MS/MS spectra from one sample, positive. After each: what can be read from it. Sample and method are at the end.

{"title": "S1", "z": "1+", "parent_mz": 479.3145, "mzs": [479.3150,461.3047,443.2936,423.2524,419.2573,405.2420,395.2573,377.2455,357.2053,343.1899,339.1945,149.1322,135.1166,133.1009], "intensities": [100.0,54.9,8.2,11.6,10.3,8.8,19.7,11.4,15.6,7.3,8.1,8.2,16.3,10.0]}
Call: Tentative composition C31H43O4+. Another ion of the same compound would help confirm this. (p = 0.80). RT = 5.9 min.
Peaks:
- m/z 133.1009 C10H13+
- m/z 135.1166 C10H15+
- m/z 149.1322 C11H17+
- m/z 339.1945 C22H27O3+ (C9H16O lost)
- m/z 343.1899 C21H27O4+ (C10H16 lost)
- m/z 357.2053 C22H29O4+ (C9H14 lost)
- m/z 377.2455 C26H33O2+ (C5H10O2 lost)
- m/z 395.2573 C26H35O3+ (C5H8O lost)
- m/z 405.2420 C27H33O3+ (C4H10O lost)
- m/z 419.2573 C28H35O3+ (C3H8O lost)
- m/z 423.2524 C27H35O4+ (C4H8 lost)
- m/z 443.2936 C31H39O2+ (2 H2O lost)
- m/z 461.3047 C31H41O3+ (H2O lost)
- m/z 479.3150 precursor

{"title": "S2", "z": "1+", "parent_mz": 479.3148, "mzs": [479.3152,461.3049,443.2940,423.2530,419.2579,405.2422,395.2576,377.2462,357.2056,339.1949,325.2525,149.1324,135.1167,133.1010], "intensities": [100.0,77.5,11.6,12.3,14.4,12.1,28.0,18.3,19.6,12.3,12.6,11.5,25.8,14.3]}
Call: Ion formula C31H43O4+; adduct and structure open. Another ion of the same compound would help confirm this. (p = 0.92). RT = 6.2 min.
Peaks:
- m/z 133.1010 C10H13+
- m/z 135.1167 C10H15+
- m/z 149.1324 C11H17+
- m/z 325.2525 C23H33O+ (C8H10O3 lost)
- m/z 339.1949 C22H27O3+ (C9H16O lost)
- m/z 357.2056 C22H29O4+ (C9H14 lost)
- m/z 377.2462 C26H33O2+ (C5H10O2 lost)
- m/z 395.2576 C26H35O3+ (C5H8O lost)
- m/z 405.2422 C27H33O3+ (C4H10O lost)
- m/z 419.2579 C28H35O3+ (C3H8O lost)
- m/z 423.2530 C27H35O4+ (C4H8 lost)
- m/z 443.2940 C31H39O2+ (2 H2O lost)
- m/z 461.3049 C31H41O3+ (H2O lost)
- m/z 479.3152 precursor

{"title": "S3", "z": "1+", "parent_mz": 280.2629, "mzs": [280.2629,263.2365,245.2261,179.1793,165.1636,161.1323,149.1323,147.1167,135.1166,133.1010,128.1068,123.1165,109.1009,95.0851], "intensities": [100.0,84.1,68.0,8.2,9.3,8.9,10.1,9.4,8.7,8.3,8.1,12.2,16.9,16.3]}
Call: Ion formula C18H34NO+; adduct and structure open. (p = 0.97). RT = 6.1 min.
Peaks:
- m/z 95.0851 C7H11+ (C11H23NO lost)
- m/z 109.1009 C8H13+ (C10H21NO lost)
- m/z 123.1165 C9H15+ (C9H19NO lost)
- m/z 128.1068 C7H14NO+ (C11H20 lost)
- m/z 133.1010 C10H13+ (C8H21NO lost)
- m/z 135.1166 C10H15+ (C8H19NO lost)
- m/z 147.1167 C11H15+ (C7H19NO lost)
- m/z 149.1323 C11H17+ (C7H17NO lost)
- m/z 165.1636 C12H21+ (C6H13NO lost)
- m/z 179.1793 C13H23+ (C5H11NO lost)
- m/z 245.2261 C18H29+ (H2O + NH3 lost)
- m/z 263.2365 C18H31O+ (NH3 lost)
- m/z 280.2629 precursor

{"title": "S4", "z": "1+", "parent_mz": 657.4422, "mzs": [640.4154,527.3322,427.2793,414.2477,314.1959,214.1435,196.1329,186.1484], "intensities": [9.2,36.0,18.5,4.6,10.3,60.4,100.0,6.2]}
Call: Level 3: C33H57N3O9 | [M+NH4]+ | Enniatin B or isomer | CC(C)C1OC(=O)C(C(C)C)N(C)C(=O)C(C(C)C)OC(=O)C(C(C)C)N(C)C(=O)C(C(C)C)OC(=O)C(C(C)C)N(C)C1=O. Belongs to Peptidomimetics. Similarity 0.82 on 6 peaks. RT = 6.1 min.
Peaks:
- m/z 196.1329 C11H18NO2+
- m/z 214.1435 C11H20NO3+
- m/z 427.2793 C22H39N2O6+
- m/z 527.3322 C27H47N2O8+ (C6H14N2O lost)
- m/z 640.4154 C33H58N3O9+ (NH3 lost)

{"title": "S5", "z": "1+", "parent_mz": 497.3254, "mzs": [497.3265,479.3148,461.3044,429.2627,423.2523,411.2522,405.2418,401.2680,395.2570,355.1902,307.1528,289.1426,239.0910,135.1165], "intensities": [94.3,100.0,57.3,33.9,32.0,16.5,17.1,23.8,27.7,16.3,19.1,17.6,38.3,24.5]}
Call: Ion formula C31H45O5+; adduct and structure open. (p = 0.98). RT = 6.2 min.
Peaks:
- m/z 135.1165 C10H15+
- m/z 239.0910 C12H15O5+
- m/z 289.1426 C17H21O4+
- m/z 307.1528 C17H23O5+ (C14H22 lost)
- m/z 355.1902 C22H27O4+ (C9H18O lost)
- m/z 395.2570 C26H35O3+ (C5H10O2 lost)
- m/z 401.2680 C25H37O4+ (C6H8O lost)
- m/z 411.2522 C26H35O4+ (C5H10O lost)
- m/z 423.2523 C27H35O4+ (C4H10O lost)
- m/z 429.2627 C26H37O5+ (C5H8 lost)
- m/z 461.3044 C31H41O3+ (2 H2O lost)
- m/z 479.3148 C31H43O4+ (H2O lost)
- m/z 497.3265 precursor

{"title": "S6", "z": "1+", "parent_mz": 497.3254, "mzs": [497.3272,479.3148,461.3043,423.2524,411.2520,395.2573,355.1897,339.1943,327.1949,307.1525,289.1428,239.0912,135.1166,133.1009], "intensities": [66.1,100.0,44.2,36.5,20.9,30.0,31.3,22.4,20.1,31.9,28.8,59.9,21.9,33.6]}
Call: Ion formula C31H45O5+; adduct and structure open. (p = 0.95). RT = 6.0 min.
Peaks:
- m/z 133.1009 C10H13+
- m/z 135.1166 C10H15+
- m/z 239.0912 C12H15O5+
- m/z 289.1428 C17H21O4+
- m/z 307.1525 C17H23O5+ (C14H22 lost)
- m/z 327.1949 C21H27O3+ (C10H18O2 lost)
- m/z 339.1943 C22H27O3+ (C9H18O2 lost)
- m/z 355.1897 C22H27O4+ (C9H18O lost)
- m/z 395.2573 C26H35O3+ (C5H10O2 lost)
- m/z 411.2520 C26H35O4+ (C5H10O lost)
- m/z 423.2524 C27H35O4+ (C4H10O lost)
- m/z 461.3043 C31H41O3+ (2 H2O lost)
- m/z 479.3148 C31H43O4+ (H2O lost)
- m/z 497.3272 precursor

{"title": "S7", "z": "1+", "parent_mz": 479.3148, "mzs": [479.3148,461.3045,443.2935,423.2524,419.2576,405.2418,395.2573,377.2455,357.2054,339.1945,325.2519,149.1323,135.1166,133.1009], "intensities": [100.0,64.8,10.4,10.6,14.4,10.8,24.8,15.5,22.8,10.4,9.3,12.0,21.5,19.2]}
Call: Tentative composition C31H43O4+. (p = 0.60). RT = 6.0 min.
Peaks:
- m/z 133.1009 C10H13+
- m/z 135.1166 C10H15+
- m/z 149.1323 C11H17+
- m/z 325.2519 C23H33O+ (C8H10O3 lost)
- m/z 339.1945 C22H27O3+ (C9H16O lost)
- m/z 357.2054 C22H29O4+ (C9H14 lost)
- m/z 377.2455 C26H33O2+ (C5H10O2 lost)
- m/z 395.2573 C26H35O3+ (C5H8O lost)
- m/z 405.2418 C27H33O3+ (C4H10O lost)
- m/z 419.2576 C28H35O3+ (C3H8O lost)
- m/z 423.2524 C27H35O4+ (C4H8 lost)
- m/z 443.2935 C31H39O2+ (2 H2O lost)
- m/z 461.3045 C31H41O3+ (H2O lost)
- m/z 479.3148 precursor

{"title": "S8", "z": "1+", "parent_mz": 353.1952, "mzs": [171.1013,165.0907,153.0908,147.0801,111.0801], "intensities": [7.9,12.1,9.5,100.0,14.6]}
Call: Likely formula C19H28O6 ([M+H]+, ion C19H29O6+). (p = 0.97). RT = 6.4 min.
Peaks:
- m/z 111.0801 C7H11O+
- m/z 147.0801 C10H11O+
- m/z 153.0908 C9H13O2+
- m/z 165.0907 C10H13O2+ (C9H16O4 lost)
- m/z 171.1013 C9H15O3+ (C10H14O3 lost)

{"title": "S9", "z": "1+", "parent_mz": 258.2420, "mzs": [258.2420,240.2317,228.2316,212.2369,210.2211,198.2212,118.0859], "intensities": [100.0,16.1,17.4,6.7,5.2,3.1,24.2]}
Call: Ion formula C15H32NO2+; adduct and structure open. (p = 1.00). RT = 5.8 min.
Peaks:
- m/z 118.0859 C5H12NO2+ (C10H20 lost)
- m/z 198.2212 C13H28N+ (C2H4O2 lost)
- m/z 210.2211 C14H28N+ (CH4O2 lost)
- m/z 212.2369 C14H30N+ (CH2O2 lost)
- m/z 228.2316 C14H30NO+ (CH2O lost)
- m/z 240.2317 C15H30NO+ (H2O lost)
- m/z 258.2420 precursor

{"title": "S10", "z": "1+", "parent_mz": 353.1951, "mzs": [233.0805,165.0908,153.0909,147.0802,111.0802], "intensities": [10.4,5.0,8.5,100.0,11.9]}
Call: Likely formula C19H28O6 ([M+H]+, ion C19H29O6+). (p = 0.96). RT = 6.2 min.
Peaks:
- m/z 111.0802 C7H11O+
- m/z 147.0802 C10H11O+
- m/z 153.0909 C9H13O2+
- m/z 165.0908 C10H13O2+ (C9H16O4 lost)

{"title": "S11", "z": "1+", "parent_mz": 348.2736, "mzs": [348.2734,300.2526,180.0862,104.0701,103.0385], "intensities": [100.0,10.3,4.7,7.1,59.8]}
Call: Tentative composition C18H38NO5+. (p = 0.50). RT = 5.7 min.
Peaks:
- m/z 103.0385 C4H7O3+
- m/z 104.0701 C4H10NO2+
- m/z 180.0862 C6H14NO5+ (C12H24 lost)
- m/z 300.2526 C17H34NO3+ (CH4O2 lost)
- m/z 348.2734 precursor

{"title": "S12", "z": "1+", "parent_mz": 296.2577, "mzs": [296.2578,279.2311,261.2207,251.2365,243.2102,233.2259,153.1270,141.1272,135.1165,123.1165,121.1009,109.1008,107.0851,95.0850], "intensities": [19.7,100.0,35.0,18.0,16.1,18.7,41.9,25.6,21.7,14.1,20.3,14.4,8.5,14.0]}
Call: Ion formula C18H34NO2+; adduct and structure open. (p = 0.99). RT = 6.2 min.
Peaks:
- m/z 95.0850 C7H11+
- m/z 107.0851 C8H11+ (C10H23NO2 lost)
- m/z 109.1008 C8H13+ (C10H21NO2 lost)
- m/z 121.1009 C9H13+ (C9H21NO2 lost)
- m/z 123.1165 C9H15+ (C9H19NO2 lost)
- m/z 135.1165 C10H15+ (C8H19NO2 lost)
- m/z 141.1272 C9H17O+ (C9H17NO lost)
- m/z 153.1270 C10H17O+ (C8H17NO lost)
- m/z 233.2259 C17H29+ (CH5NO2 lost)
- m/z 243.2102 C18H27+ (2 H2O + NH3 lost)
- m/z 251.2365 C17H31O+ (CH3NO lost)
- m/z 261.2207 C18H29O+ (H2O + NH3 lost)
- m/z 279.2311 C18H31O2+ (NH3 lost)
- m/z 296.2578 precursor

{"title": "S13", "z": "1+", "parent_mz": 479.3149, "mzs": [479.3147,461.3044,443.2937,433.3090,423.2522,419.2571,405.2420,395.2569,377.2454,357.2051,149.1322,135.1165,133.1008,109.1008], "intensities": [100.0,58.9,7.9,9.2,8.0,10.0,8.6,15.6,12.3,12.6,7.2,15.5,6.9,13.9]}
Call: Tentative composition C31H43O4+. Another ion of the same compound would help confirm this. (p = 0.84). RT = 5.7 min.
Peaks:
- m/z 109.1008 C8H13+
- m/z 133.1008 C10H13+
- m/z 135.1165 C10H15+
- m/z 149.1322 C11H17+
- m/z 357.2051 C22H29O4+ (C9H14 lost)
- m/z 377.2454 C26H33O2+ (C5H10O2 lost)
- m/z 395.2569 C26H35O3+ (C5H8O lost)
- m/z 405.2420 C27H33O3+ (C4H10O lost)
- m/z 419.2571 C28H35O3+ (C3H8O lost)
- m/z 423.2522 C27H35O4+ (C4H8 lost)
- m/z 433.3090 C30H41O2+ (CH2O2 lost)
- m/z 443.2937 C31H39O2+ (2 H2O lost)
- m/z 461.3044 C31H41O3+ (H2O lost)
- m/z 479.3147 precursor

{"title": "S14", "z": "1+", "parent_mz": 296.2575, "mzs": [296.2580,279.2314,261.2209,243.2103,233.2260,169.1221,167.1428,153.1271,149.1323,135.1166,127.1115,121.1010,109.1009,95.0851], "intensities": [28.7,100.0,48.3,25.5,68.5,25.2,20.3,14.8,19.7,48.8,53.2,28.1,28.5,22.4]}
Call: Ion formula C18H34NO2+; adduct and structure open. (p = 1.00). RT = 6.4 min.
Peaks:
- m/z 95.0851 C7H11+
- m/z 109.1009 C8H13+ (C10H21NO2 lost)
- m/z 121.1010 C9H13+ (C9H21NO2 lost)
- m/z 127.1115 C8H15O+ (C10H19NO lost)
- m/z 135.1166 C10H15+ (C8H19NO2 lost)
- m/z 149.1323 C11H17+ (C7H17NO2 lost)
- m/z 153.1271 C10H17O+ (C8H17NO lost)
- m/z 167.1428 C11H19O+ (C7H15NO lost)
- m/z 169.1221 C10H17O2+ (C8H17N lost)
- m/z 233.2260 C17H29+ (CH5NO2 lost)
- m/z 243.2103 C18H27+ (2 H2O + NH3 lost)
- m/z 261.2209 C18H29O+ (H2O + NH3 lost)
- m/z 279.2314 C18H31O2+ (NH3 lost)
- m/z 296.2580 precursor

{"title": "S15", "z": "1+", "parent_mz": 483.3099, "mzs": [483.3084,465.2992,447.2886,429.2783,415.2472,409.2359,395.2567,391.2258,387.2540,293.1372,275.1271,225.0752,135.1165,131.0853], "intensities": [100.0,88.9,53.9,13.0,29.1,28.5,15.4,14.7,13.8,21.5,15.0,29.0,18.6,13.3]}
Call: Ion formula C30H43O5+; adduct and structure open. (p = 0.98). RT = 5.8 min.
Peaks:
- m/z 131.0853 C10H11+
- m/z 135.1165 C10H15+
- m/z 225.0752 C11H13O5+
- m/z 275.1271 C16H19O4+
- m/z 293.1372 C16H21O5+ (C14H22 lost)
- m/z 395.2567 C26H35O3+ (C4H8O2 lost)
- m/z 409.2359 C26H33O4+ (C4H10O lost)
- m/z 415.2472 C25H35O5+ (C5H8 lost)
- m/z 429.2783 C30H37O2+ (3 H2O lost)
- m/z 447.2886 C30H39O3+ (2 H2O lost)
- m/z 465.2992 C30H41O4+ (H2O lost)
- m/z 483.3084 precursor

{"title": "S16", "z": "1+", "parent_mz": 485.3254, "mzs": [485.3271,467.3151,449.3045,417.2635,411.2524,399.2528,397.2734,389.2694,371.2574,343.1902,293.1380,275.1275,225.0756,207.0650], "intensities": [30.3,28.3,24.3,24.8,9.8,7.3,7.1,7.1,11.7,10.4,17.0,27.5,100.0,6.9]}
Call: Ion formula C30H45O5+; adduct and structure open. Class: Prenol lipids. (p = 0.99). RT = 6.3 min.
Peaks:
- m/z 207.0650 C11H11O4+
- m/z 225.0756 C11H13O5+
- m/z 275.1275 C16H19O4+
- m/z 293.1380 C16H21O5+ (C14H24 lost)
- m/z 343.1902 C21H27O4+ (C9H18O lost)
- m/z 371.2574 C24H35O3+ (C6H10O2 lost)
- m/z 389.2694 C24H37O4+ (C6H8O lost)
- m/z 397.2734 C26H37O3+ (C4H8O2 lost)
- m/z 399.2528 C25H35O4+ (C5H10O lost)
- m/z 411.2524 C26H35O4+ (C4H10O lost)
- m/z 417.2635 C25H37O5+ (C5H8 lost)
- m/z 449.3045 C30H41O3+ (2 H2O lost)
- m/z 467.3151 C30H43O4+ (H2O lost)
- m/z 485.3271 precursor

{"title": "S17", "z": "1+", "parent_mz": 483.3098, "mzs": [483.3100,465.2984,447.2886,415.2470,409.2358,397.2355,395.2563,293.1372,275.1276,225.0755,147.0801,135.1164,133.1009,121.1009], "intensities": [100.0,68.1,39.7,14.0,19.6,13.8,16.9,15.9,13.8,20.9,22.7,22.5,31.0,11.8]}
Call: Ion formula C30H43O5+; adduct and structure open. (p = 0.99). RT = 6.0 min.
Peaks:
- m/z 121.1009 C9H13+
- m/z 133.1009 C10H13+
- m/z 135.1164 C10H15+
- m/z 147.0801 C10H11O+
- m/z 225.0755 C11H13O5+
- m/z 275.1276 C16H19O4+
- m/z 293.1372 C16H21O5+ (C14H22 lost)
- m/z 395.2563 C26H35O3+ (C4H8O2 lost)
- m/z 397.2355 C25H33O4+ (C5H10O lost)
- m/z 409.2358 C26H33O4+ (C4H10O lost)
- m/z 415.2470 C25H35O5+ (C5H8 lost)
- m/z 447.2886 C30H39O3+ (2 H2O lost)
- m/z 465.2984 C30H41O4+ (H2O lost)
- m/z 483.3100 precursor

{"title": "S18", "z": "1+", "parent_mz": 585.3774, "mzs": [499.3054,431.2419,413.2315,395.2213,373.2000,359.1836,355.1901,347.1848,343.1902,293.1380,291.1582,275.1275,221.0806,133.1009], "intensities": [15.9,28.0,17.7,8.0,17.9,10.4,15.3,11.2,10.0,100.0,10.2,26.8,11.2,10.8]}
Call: Ion formula C35H53O7+; adduct and structure open. (p = 0.97). RT = 6.1 min.
Peaks:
- m/z 133.1009 C10H13+
- m/z 221.0806 C12H13O4+
- m/z 275.1275 C16H19O4+
- m/z 291.1582 C17H23O4+
- m/z 293.1380 C16H21O5+
- m/z 343.1902 C21H27O4+
- m/z 347.1848 C20H27O5+
- m/z 355.1901 C22H27O4+
- m/z 359.1836 C21H27O5+
- m/z 373.2000 C22H29O5+
- m/z 395.2213 C25H31O4+ (C10H22O3 lost)
- m/z 413.2315 C25H33O5+ (C10H20O2 lost)
- m/z 431.2419 C25H35O6+ (C10H18O lost)
- m/z 499.3054 C30H43O6+ (C5H10O lost)

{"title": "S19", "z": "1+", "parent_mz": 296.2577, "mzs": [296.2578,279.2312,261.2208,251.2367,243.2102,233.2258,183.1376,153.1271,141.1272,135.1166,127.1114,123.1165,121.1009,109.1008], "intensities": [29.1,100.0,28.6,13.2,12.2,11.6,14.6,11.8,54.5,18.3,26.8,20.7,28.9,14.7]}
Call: Ion formula C18H34NO2+; adduct and structure open. (p = 1.00). RT = 6.0 min.
Peaks:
- m/z 109.1008 C8H13+ (C10H21NO2 lost)
- m/z 121.1009 C9H13+ (C9H21NO2 lost)
- m/z 123.1165 C9H15+ (C9H19NO2 lost)
- m/z 127.1114 C8H15O+ (C10H19NO lost)
- m/z 135.1166 C10H15+ (C8H19NO2 lost)
- m/z 141.1272 C9H17O+ (C9H17NO lost)
- m/z 153.1271 C10H17O+ (C8H17NO lost)
- m/z 183.1376 C11H19O2+ (C7H15N lost)
- m/z 233.2258 C17H29+ (CH5NO2 lost)
- m/z 243.2102 C18H27+ (2 H2O + NH3 lost)
- m/z 251.2367 C17H31O+ (CH3NO lost)
- m/z 261.2208 C18H29O+ (H2O + NH3 lost)
- m/z 279.2312 C18H31O2+ (NH3 lost)
- m/z 296.2578 precursor

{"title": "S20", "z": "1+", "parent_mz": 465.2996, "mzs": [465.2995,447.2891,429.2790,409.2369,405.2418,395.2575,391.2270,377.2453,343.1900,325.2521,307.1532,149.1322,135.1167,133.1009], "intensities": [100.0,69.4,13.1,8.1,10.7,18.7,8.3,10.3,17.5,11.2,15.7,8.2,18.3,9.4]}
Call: Ion formula C30H41O4+; adduct and structure open. (p = 0.92). RT = 5.9 min.
Peaks:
- m/z 133.1009 C10H13+
- m/z 135.1167 C10H15+
- m/z 149.1322 C11H17+
- m/z 325.2521 C23H33O+ (C7H8O3 lost)
- m/z 343.1900 C21H27O4+ (C9H14 lost)
- m/z 377.2453 C26H33O2+ (C4H8O2 lost)
- m/z 391.2270 C26H31O3+ (C4H10O lost)
- m/z 395.2575 C26H35O3+ (C4H6O lost)
- m/z 405.2418 C27H33O3+ (C3H8O lost)
- m/z 409.2369 C26H33O4+ (C4H8 lost)
- m/z 429.2790 C30H37O2+ (2 H2O lost)
- m/z 447.2891 C30H39O3+ (H2O lost)
- m/z 465.2995 precursor

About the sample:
Source given for the study: soil microbial community
Mass spectrometer: LTQ Orbitrap Velos Pro
Material: arid grassland soil
Method: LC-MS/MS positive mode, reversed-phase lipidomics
Time: 10 min after wet-up
Treatment: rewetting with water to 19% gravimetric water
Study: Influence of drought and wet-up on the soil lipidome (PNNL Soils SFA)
